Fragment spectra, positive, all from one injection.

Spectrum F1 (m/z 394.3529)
83.0857 → 2.8, 85.0650 → 36.4 "C5H9O+", 85.1013 → 46.3 "C6H13+", 87.0442 → 13.4 "C4H7O2+", 89.0598 → 100.0, 97.1011 → 2.6, 99.1169 → 3.1, 103.0392 → 3.9, 107.0704 → 6.8 "C4H11O3+", 111.1171 → 3.1, 113.0961 → 20.9 "C7H13O+", 113.1325 → 2.3, 133.0861 → 55.0, 149.0235 → 3.4, 151.0964 → 6.3 "C6H15O4+", 163.0961 → 2.1, 177.1124 → 14.1, 195.1229 → 88.4 "C8H19O5+ (loss of C13H29N)", 331.2635 → 4.5, 377.3268 → 83.0 "C21H45O5+ (loss of NH3)"
What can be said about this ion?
Likely formula C21H44O5 ([M+NH4]+, ion C21H48NO5+). Likely class: Organooxygen compounds. RT 10.7 min.
Possible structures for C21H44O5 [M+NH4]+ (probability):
2-[2-[2-(2-tridecoxyethoxy)ethoxy]ethoxy]ethanol, CCCCCCCCCCCCCOCCOCCOCCOCCO (39%)
2-[2-[2-[2-(11-methyldodecoxy)ethoxy]ethoxy]ethoxy]ethanol, CC(C)CCCCCCCCCCOCCOCCOCCOCCO (11%)
CCCCCCCCCC(C)CCOCCOCCOCCOCCO (in silico) (3%)
none of these (47%)

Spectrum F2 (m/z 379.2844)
81.0701 → 7.7 "C6H9+", 85.0651 → 4.1 "C5H9O+", 91.0542 → 3.7, 93.0700 → 6.0 "C7H9+", 95.0855 → 5.2 "C7H11+", 97.0649 → 3.9, 101.0960 → 3.7, 105.0701 → 3.4, 107.0857 → 9.8 "C8H11+", 109.0648 → 4.4 "C7H9O+", 119.0858 → 4.3 "C9H11+", 121.1014 → 5.2 "C9H13+", 123.0807 → 3.7, 133.1013 → 3.8, 135.0806 → 8.8 "C9H11O+", 135.1171 → 4.6 "C10H15+", 147.1170 → 4.6 "C11H15+", 149.1327 → 3.9, 165.0908 → 4.9 "C10H13O2+", 165.1276 → 4.8 "C11H17O+", 177.1276 → 15.7 "C12H17O+", 181.1591 → 5.3 "C12H21O+ (loss of C11H18O3)", 183.1379 → 4.8 "C11H19O2+ (loss of C12H20O2)", 191.1432 → 3.8, 209.1543 → 10.2 "C13H21O2+ (loss of C10H18O2)", 291.1959 → 4.7 "C18H27O3+ (loss of C5H12O)", 347.2585 → 100.0 "C22H35O3+ (loss of CH4O)", 379.2850 → 16.0 "precursor"
What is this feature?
Composition C23H39O4+; not identified further. RT 10.8 min.

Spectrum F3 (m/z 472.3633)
89.0339 → 3.3, 93.0699 → 7.1 "C7H9+", 125.0965 → 3.5, 127.1119 → 100.0 "C8H15O+", 135.0805 → 16.4 "C9H11O+", 139.0754 → 6.7 "C8H11O2+", 153.0910 → 35.6 "C9H13O2+", 181.0861 → 59.4 "C10H13O3+", 199.0967 → 45.1 "C10H15O4+", 311.2230 → 6.4 "C18H31O4+ (loss of C8H19NO2)", 315.1813 → 7.3 "C16H27O6+ (loss of C10H23N)", 398.1135 → 3.6, 458.0894 → 3.7
Which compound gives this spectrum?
Best ion formula, uncertain: C26H50NO6+. RT 11.0 min.

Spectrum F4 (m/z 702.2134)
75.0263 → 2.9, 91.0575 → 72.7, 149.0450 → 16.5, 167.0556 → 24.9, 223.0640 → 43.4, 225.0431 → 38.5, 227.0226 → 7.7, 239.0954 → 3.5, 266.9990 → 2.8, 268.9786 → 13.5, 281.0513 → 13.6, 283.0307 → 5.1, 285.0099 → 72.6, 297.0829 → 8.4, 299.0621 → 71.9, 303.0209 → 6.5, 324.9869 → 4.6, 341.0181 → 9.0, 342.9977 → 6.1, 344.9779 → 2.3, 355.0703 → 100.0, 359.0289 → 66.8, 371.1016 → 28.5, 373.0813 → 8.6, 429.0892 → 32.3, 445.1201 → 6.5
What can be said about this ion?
Unknown. RT 11.9 min.

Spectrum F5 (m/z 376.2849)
79.0544 → 44.8 "C6H7+", 81.0702 → 25.6 "C6H9+", 91.0545 → 33.4 "C7H7+", 93.0701 → 53.3 "C7H9+", 95.0494 → 17.1 "C6H7O+", 95.0857 → 13.5 "C7H11+", 97.0649 → 100.0 "C6H9O+", 101.0597 → 14.4 "C5H9O2+", 105.0699 → 13.6 "C8H9+", 107.0854 → 16.7 "C8H11+", 109.1011 → 15.2 "C8H13+", 117.0700 → 22.6 "C9H9+", 119.0861 → 13.3 "C9H11+", 121.1011 → 27.3 "C9H13+", 131.0859 → 33.4 "C10H11+", 145.1012 → 17.8 "C11H13+", 149.0961 → 40.0 "C10H13O+", 157.1014 → 12.6 "C12H13+", 159.1169 → 13.7 "C12H15+", 169.1012 → 25.2 "C13H13+", 177.0915 → 15.8 "C11H13O2+ (loss of C12H25NO)", 187.1123 → 24.2 "C13H15O+ (loss of C10H23NO2)", 197.1330 → 12.5 "C15H17+ (loss of C8H21NO3)", 215.1432 → 13.9 "C15H19O+ (loss of C8H19NO2)", 219.1379 → 15.1 "C14H19O2+ (loss of C9H19NO)", 281.1896 → 12.7 "C20H25O+ (loss of C3H13NO2)", 299.2010 → 21.5 "C20H27O2+ (loss of C3H11NO)", 331.2276 → 14.6 "C21H31O3+ (loss of C2H7N)"
What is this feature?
Composition C23H38NO3+; not identified further. RT 10.7 min.

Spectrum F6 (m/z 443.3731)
81.0702 → 8.4 "C6H9+", 83.0495 → 2.1, 93.0701 → 5.7 "C7H9+", 95.0859 → 2.7, 97.0651 → 3.8, 97.1010 → 4.2 "C7H13+", 111.1169 → 18.7 "C8H15+", 121.1013 → 21.1 "C9H13+", 129.1271 → 3.4, 131.0856 → 2.2, 139.1118 → 31.3 "C9H15O+", 149.0967 → 3.5, 167.1073 → 2.4, 185.1175 → 28.4 "C10H17O3+", 203.1279 → 100.0 "C10H19O4+", 277.2174 → 4.8, 295.2262 → 14.0, 313.8279 → 3.4, 313.8668 → 3.4, 313.8994 → 2.0, 313.9307 → 2.9
Annotation?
Likely formula C26H50O5 ([M+H]+, ion C26H51O5+). Likely class: Fatty Acyls. RT 11.4 min.

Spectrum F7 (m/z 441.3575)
93.0700 → 7.7 "C7H9+", 107.0854 → 2.0, 109.1011 → 3.7, 111.0804 → 2.4, 117.0698 → 2.8, 119.0855 → 4.1 "C9H11+", 135.0806 → 33.5 "C9H11O+", 139.0754 → 13.1 "C8H11O2+", 153.0911 → 33.3 "C9H13O2+", 163.0754 → 5.5 "C10H11O2+", 181.0861 → 100.0 "C10H13O3+", 199.0966 → 60.1 "C10H15O4+", 203.1280 → 4.9 "C10H19O4+", 311.2219 → 3.2
Which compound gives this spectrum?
Likely formula C26H48O5 ([M+H]+, ion C26H49O5+). RT 11.6 min.

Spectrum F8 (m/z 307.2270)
79.0546 → 40.9 "C6H7+", 81.0702 → 27.6 "C6H9+", 85.0286 → 91.5 "C4H5O2+", 91.0544 → 20.1 "C7H7+", 93.0701 → 47.0 "C7H9+", 95.0857 → 20.1 "C7H11+", 97.1013 → 24.0 "C7H13+", 105.0701 → 32.8 "C8H9+", 107.0857 → 62.9 "C8H11+", 109.1014 → 20.4 "C8H13+ (loss of C11H18O3)", 119.0857 → 35.0 "C9H11+ (loss of C10H20O3)", 121.1014 → 25.1 "C9H13+ (loss of C10H18O3)", 125.0599 → 29.3 "C7H9O2+ (loss of C12H22O)", 125.0963 → 36.9 "C8H13O+ (loss of C11H18O2)", 131.0857 → 20.5 "C10H11+ (loss of C9H20O3)", 133.1013 → 45.0 "C10H13+ (loss of C9H18O3)", 135.0805 → 18.0 "C9H11O+ (loss of C10H20O2)", 145.1014 → 30.0 "C11H13+ (loss of C8H18O3)", 147.1170 → 26.1 "C11H15+ (loss of C8H16O3)", 149.0963 → 33.9 "C10H13O+ (loss of C9H18O2)", 151.0754 → 22.9 "C9H11O2+ (loss of C10H20O)", 159.1173 → 19.3 "C12H15+ (loss of C7H16O3)", 203.1274 → 18.5, 219.1751 → 18.7 "C15H23O+ (loss of C4H8O2)", 223.1257 → 13.8, 257.1902 → 13.3 "C18H25O+ (loss of CH6O2)", 271.1703 → 18.3, 275.2011 → 100.0 "C18H27O2+ (loss of CH4O)"
Identity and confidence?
Composition C19H31O3+; not identified further. RT 10.7 min.

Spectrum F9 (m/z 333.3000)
79.0543 → 2.4, 81.0702 → 3.6, 83.0857 → 3.7, 85.1014 → 65.3 "C6H13+", 89.0599 → 100.0, 91.0541 → 2.5, 91.8928 → 2.8, 93.0699 → 2.3, 95.0855 → 3.2, 97.1011 → 3.0 "C7H13+", 99.1168 → 4.5 "C7H15+", 102.9525 → 2.5, 104.9681 → 18.8, 107.0703 → 2.3 "C4H11O3+", 109.1013 → 3.6, 119.0859 → 2.2, 121.1014 → 3.1, 122.9786 → 12.5, 123.0807 → 2.6, 133.0861 → 21.2, 147.1169 → 3.0, 151.0968 → 59.6 "C6H15O4+ (loss of C13H26)", 159.1170 → 3.0, 273.2191 → 3.3, 301.2161 → 3.5
What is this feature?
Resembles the [M+H]+ spectrum of Triethylene Glycol Monododecyl Ether (CCCCCCCCCCCCOCCOCCOCCO, m/z 319.2843); the precursor differs by +CH2. So [M+H]+ of C19H40O4. Treat the relationship as a lead only. RT 10.8 min.

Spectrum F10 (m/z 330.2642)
95.0856 → 3.2, 101.0234 → 5.1 "C4H5O3+", 109.1013 → 2.5, 119.0856 → 19.8 "C9H11+", 137.0962 → 30.2 "C9H13O+ (loss of C9H23NO3)", 147.0806 → 2.3, 155.1068 → 2.8, 165.0912 → 5.9 "C10H13O2+ (loss of C8H23NO2)", 183.1017 → 8.6, 201.1122 → 100.0 "C10H17O4+ (loss of C8H19N)"
Annotation?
Composition C18H36NO4+; not identified further. RT 10.6 min.

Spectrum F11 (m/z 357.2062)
81.0701 → 2.0, 91.0543 → 5.1 "C7H7+", 93.0699 → 3.0, 95.0492 → 4.4 "C6H7O+", 105.0700 → 2.5, 109.0650 → 2.6, 119.0860 → 3.9, 121.0651 → 2.8, 121.1013 → 11.5 "C9H13+", 131.0855 → 3.5, 136.1119 → 3.4, 149.0963 → 65.6 "C10H13O+", 164.1072 → 2.4, 173.0961 → 6.0 "C12H13O+ (loss of C10H16O3)", 175.0756 → 25.0 "C11H11O2+ (loss of C11H18O2)", 182.1183 → 4.0, 210.1127 → 11.2, 215.1434 → 100.0 "C15H19O+ (loss of C7H10O3)", 228.1230 → 6.6, 255.1743 → 2.9, 297.1852 → 36.7 "C20H25O2+ (loss of C2H4O2)", 357.2054 → 6.9 "precursor"
What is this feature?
Composition C22H29O4+; not identified further. Likely class: Prenol lipids. RT 10.6 min.

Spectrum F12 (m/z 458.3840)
93.0701 → 4.5 "C7H9+", 119.0857 → 3.0, 127.1120 → 3.2, 135.0806 → 22.3 "C9H11O+", 139.0755 → 7.0 "C8H11O2+", 153.0912 → 32.1 "C9H13O2+", 163.0757 → 3.4, 181.0861 → 100.0 "C10H13O3+", 185.1175 → 2.9, 199.0966 → 74.8 "C10H15O4+", 203.1279 → 8.8 "C10H19O4+", 311.2221 → 12.9
Identity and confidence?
Composition C26H52NO5+; not identified further. RT 11.6 min.

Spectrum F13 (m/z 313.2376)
91.0543 → 4.8 "C7H7+", 93.0700 → 3.3, 95.0856 → 6.3 "C7H11+", 101.0234 → 8.8 "C4H5O3+", 109.1012 → 4.4 "C8H13+", 119.0856 → 34.9 "C9H11+ (loss of C9H22O4)", 137.0962 → 47.3 "C9H13O+ (loss of C9H20O3)", 147.0805 → 4.3 "C10H11O+ (loss of C8H22O3)", 155.1068 → 4.2 "C9H15O2+ (loss of C9H18O2)", 165.0912 → 9.0 "C10H13O2+ (loss of C8H20O2)", 183.1017 → 9.3 "C10H15O3+ (loss of C8H18O)", 201.1122 → 100.0 "C10H17O4+ (loss of C8H16)"
Best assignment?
Likely formula C18H32O4 ([M+H]+, ion C18H33O4+). RT 10.6 min.

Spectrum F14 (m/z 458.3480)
79.0544 → 3.8, 81.0701 → 25.1 "C6H9+", 85.0286 → 10.1 "C4H5O2+", 85.0652 → 8.0 "C5H9O+", 93.0699 → 3.7, 95.0856 → 3.2, 99.0806 → 4.9 "C6H11O+", 109.0649 → 12.7 "C7H9O+", 121.1013 → 21.3 "C9H13+", 127.0755 → 66.5 "C7H11O2+", 131.0856 → 2.3, 139.1119 → 31.5 "C9H15O+", 145.0862 → 3.9, 149.0962 → 3.0, 157.1223 → 2.6, 167.1064 → 4.1 "C10H15O2+", 185.1172 → 20.8 "C10H17O3+", 203.1280 → 65.6 "C10H19O4+", 283.1907 → 4.8 "C16H27O4+ (loss of C9H21NO2)", 311.1861 → 26.2, 313.9138 → 2.2, 313.9482 → 2.6, 329.1964 → 100.0 "C17H29O6+ (loss of C8H19N)", 441.3235 → 2.9
Best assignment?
Composition C25H48NO6+; not identified further. RT 11.0 min.

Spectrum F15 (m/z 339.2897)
81.0702 → 22.9 "C6H9+", 83.0858 → 17.0 "C6H11+", 93.0699 → 8.9 "C7H9+", 95.0857 → 40.0 "C7H11+", 97.1012 → 17.3 "C7H13+", 105.0701 → 9.6 "C8H9+", 107.0854 → 21.9 "C8H11+", 109.1013 → 100.0 "C8H13+", 111.0808 → 14.0 "C7H11O+", 113.0596 → 9.7 "C6H9O2+", 119.0857 → 11.5 "C9H11+", 121.1014 → 29.6 "C9H13+", 123.1168 → 44.7 "C9H15+", 127.1122 → 9.8 "C8H15O+", 133.1010 → 13.7 "C10H13+", 135.1170 → 13.3 "C10H15+", 137.0963 → 32.3 "C9H13O+", 137.1328 → 18.7 "C10H17+", 139.1113 → 9.1 "C9H15O+", 149.1327 → 23.7 "C11H17+ (loss of C10H22O3)", 151.1481 → 42.0 "C11H19+ (loss of C10H20O3)", 163.1482 → 17.3 "C12H19+ (loss of C9H20O3)", 179.1437 → 7.7 "C12H19O+ (loss of C9H20O2)", 191.1792 → 14.2 "C14H23+ (loss of C7H16O3)", 285.2580 → 10.1, 303.2687 → 20.5 "C21H35O+ (loss of 2 H2O)", 321.2790 → 74.0 "C21H37O2+ (loss of H2O)", 339.2929 → 16.0 "precursor"
What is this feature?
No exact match. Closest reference: FA 20:2 ([M+H]+ 309.2788), shifted by +30.0106 (+CH2O). Ion C21H39O3+, neutral C21H38O3. The scaffold is a hypothesis. RT 10.7 min.

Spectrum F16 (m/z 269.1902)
79.0545 → 3.8 "C6H7+ (loss of C13H18O)", 81.0704 → 9.2 "C6H9+ (loss of C13H16O)", 91.8895 → 5.4, 95.0855 → 14.7 "C7H11+ (loss of C12H14O)", 107.0857 → 5.4 "C8H11+ (loss of C11H14O)", 119.0852 → 4.5 "C9H11+ (loss of C10H14O)", 121.1014 → 5.7 "C9H13+ (loss of C10H12O)", 133.1010 → 8.4 "C10H13+ (loss of C9H12O)", 139.0023 → 5.2, 157.0132 → 7.4, 157.1019 → 7.1 "C12H13+ (loss of C7H12O)", 171.0805 → 37.4 "C12H11O+ (loss of C7H14)", 185.1333 → 5.0 "C14H17+ (loss of C5H8O)", 209.1322 → 8.5 "C16H17+ (loss of C3H8O)", 213.1275 → 65.6 "C15H17O+ (loss of C4H8)", 227.1434 → 36.1 "C16H19O+ (loss of C3H6)", 269.1896 → 100.0 "precursor"
What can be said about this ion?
Composition C19H25O+; not identified further. RT 10.7 min.

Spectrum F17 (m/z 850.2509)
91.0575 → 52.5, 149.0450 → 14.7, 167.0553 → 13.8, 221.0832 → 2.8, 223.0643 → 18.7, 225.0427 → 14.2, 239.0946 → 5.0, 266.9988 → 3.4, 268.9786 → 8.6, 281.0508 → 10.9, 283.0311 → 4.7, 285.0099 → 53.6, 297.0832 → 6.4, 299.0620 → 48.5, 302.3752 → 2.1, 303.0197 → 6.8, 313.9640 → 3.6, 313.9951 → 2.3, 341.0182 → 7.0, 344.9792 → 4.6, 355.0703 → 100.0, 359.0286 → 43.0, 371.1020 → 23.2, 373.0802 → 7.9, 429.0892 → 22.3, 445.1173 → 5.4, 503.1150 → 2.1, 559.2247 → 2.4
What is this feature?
Unassigned. RT 11.6 min.

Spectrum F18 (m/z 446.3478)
81.0701 → 5.1 "C6H9+", 93.0700 → 2.7, 97.0648 → 3.3, 97.1011 → 2.1, 115.0753 → 5.4 "C6H11O2+", 121.1012 → 16.0 "C9H13+", 139.1119 → 30.2 "C9H15O+", 149.0959 → 2.6, 185.1175 → 31.9 "C10H17O3+", 203.1280 → 100.0 "C10H19O4+", 249.1851 → 4.1, 315.2532 → 2.3
What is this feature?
Likely formula C24H44O6 ([M+NH4]+, ion C24H48NO6+). Likely class: Fatty Acyls. RT 11.0 min.

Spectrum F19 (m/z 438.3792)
83.0859 → 3.7, 85.1014 → 38.5 "C6H13+", 89.0599 → 100.0, 97.1014 → 5.1 "C7H13+", 99.1171 → 2.7, 111.1167 → 3.6, 113.1325 → 2.4, 125.1327 → 2.3, 133.0861 → 74.1, 151.0965 → 5.5 "C6H15O4+", 177.1124 → 11.5, 195.1229 → 4.0, 239.1493 → 42.6 "C10H23O6+ (loss of C13H29N)", 271.2628 → 2.2, 421.3528 → 39.6 "C23H49O6+ (loss of NH3)"
Which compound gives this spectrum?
Likely formula C23H48O6 ([M+NH4]+, ion C23H52NO6+). RT 10.7 min.
Possible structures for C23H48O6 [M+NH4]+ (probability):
2-[2-[2-[2-(2-tridecoxyethoxy)ethoxy]ethoxy]ethoxy]ethanol, CCCCCCCCCCCCCOCCOCCOCCOCCOCCO (30%)
none of these (70%)

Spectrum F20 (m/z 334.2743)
79.0545 → 52.3 "C6H7+", 81.0701 → 45.7 "C6H9+", 91.0544 → 56.4 "C7H7+", 93.0700 → 46.4 "C7H9+", 95.0857 → 46.5 "C7H11+", 97.0650 → 60.1 "C6H9O+", 105.0701 → 51.9 "C8H9+", 107.0857 → 34.3 "C8H11+", 109.1013 → 24.8 "C8H13+", 117.0700 → 66.1 "C9H9+", 119.0857 → 32.3 "C9H11+", 121.1013 → 35.4 "C9H13+", 129.0699 → 20.8 "C10H9+", 131.0858 → 76.0 "C10H11+", 133.1013 → 41.4 "C10H13+", 135.1168 → 15.5 "C10H15+ (loss of C11H21NO2)", 141.0702 → 19.4, 143.0857 → 22.5 "C11H11+ (loss of C10H25NO2)", 145.1014 → 72.0 "C11H13+ (loss of C10H23NO2)", 147.1172 → 25.5 "C11H15+ (loss of C10H21NO2)", 155.0858 → 17.5 "C12H11+ (loss of C9H25NO2)", 159.1171 → 40.5 "C12H15+ (loss of C9H21NO2)", 169.1014 → 33.9 "C13H13+ (loss of C8H23NO2)", 183.1168 → 15.3 "C14H15+ (loss of C7H21NO2)", 185.1328 → 22.0, 187.1483 → 100.0 "C14H19+ (loss of C7H17NO2)", 207.1745 → 15.1, 211.1483 → 20.7
Best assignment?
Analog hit: 7-ethenyl-1,4a,7-trimethyl-3,4,4b,5,6,9,10,10a-octahydro-2H-phenanthrene-1-carboxylic acid | C=CC1(C)C=C2CCC3C(C)(C(=O)O)CCCC3(C)C2CC1 | [M+NH4]+ | delta +14.0157 | +CH2. Formula C21H32O2, [M+NH4]+. The scaffold is a hypothesis. RT 10.6 min.

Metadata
Source given for the study: Ocean Environmental Samples
Mass spectrometer: Q Exactive
Method: Q Exactive
Title: 220420 EcoHABMBARI0421 EnvMetabOrbi
Repository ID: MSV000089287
